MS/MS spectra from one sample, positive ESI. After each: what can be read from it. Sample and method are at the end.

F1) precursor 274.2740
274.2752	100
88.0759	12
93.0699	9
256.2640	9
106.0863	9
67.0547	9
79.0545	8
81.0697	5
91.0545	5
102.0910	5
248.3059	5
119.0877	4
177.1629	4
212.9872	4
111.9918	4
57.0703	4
Composition C16H36NO2+; not identified further. Likely class: Fatty Acyls. (p = 1.00). RT 10.3 min.
Assigned peaks: 274.2752 precursor; 256.2640 C16H34NO+ (H2O lost); 93.0699 C7H9+; 81.0697 C6H9+; 79.0545 C6H7+; 67.0547 C5H7+; 57.0703 C4H9+

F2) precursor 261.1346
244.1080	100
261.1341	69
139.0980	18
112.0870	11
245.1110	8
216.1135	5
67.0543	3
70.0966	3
C13H17N4O2+; most likely C13H16N4O2 as [M+H]+. No structure assigned. (p = 0.85). RT 10.2 min.
Assigned peaks: 261.1341 precursor; 244.1080 C13H14N3O2+ (NH3 lost); 216.1135 C12H14N3O+ (CH3NO lost); 139.0980 C6H11N4+; 112.0870 C5H10N3+

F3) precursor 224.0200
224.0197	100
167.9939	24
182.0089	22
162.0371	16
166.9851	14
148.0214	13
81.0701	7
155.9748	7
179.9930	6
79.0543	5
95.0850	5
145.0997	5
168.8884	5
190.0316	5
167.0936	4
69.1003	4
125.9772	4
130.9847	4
C10H10NOS2+; most likely C10H9NOS2 as [M+H]+. No structure assigned. (p = 0.94). RT 10.4 min.
Possible structures for C10H9NOS2 [M+H]+ (probability): 1-(1,3-benzothiazol-2-ylsulfanyl)propan-2-one, CC(=O)CSc1nc2ccccc2s1: 0.58; not listed: 0.42
Assigned peaks: 224.0197 precursor; 190.0316 C10H8NOS+ (H2S lost); 182.0089 C8H8NS2+ (C2H2O lost); 179.9930 C8H6NS2+ (C2H4O lost); 167.9939 C7H6NS2+ (C3H4O lost); 166.9851 C7H5NS2+•; 162.0371 C9H8NS+ (CH2OS lost); 148.0214 C8H6NS+ (C2H4OS lost); 79.0543 C6H7+

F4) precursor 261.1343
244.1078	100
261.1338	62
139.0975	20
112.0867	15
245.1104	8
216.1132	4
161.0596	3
C13H17N4O2+; most likely C13H16N4O2 as [M+H]+. No structure assigned. Likely class: Benzodioxoles. (p = 0.85). RT 2.4 min.
Assigned peaks: 261.1338 precursor; 244.1078 C13H14N3O2+ (NH3 lost); 216.1132 C12H14N3O+ (CH3NO lost); 139.0975 C6H11N4+; 112.0867 C5H10N3+

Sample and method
Mass spectrometer: Q Exactive
Run type: blank
Method: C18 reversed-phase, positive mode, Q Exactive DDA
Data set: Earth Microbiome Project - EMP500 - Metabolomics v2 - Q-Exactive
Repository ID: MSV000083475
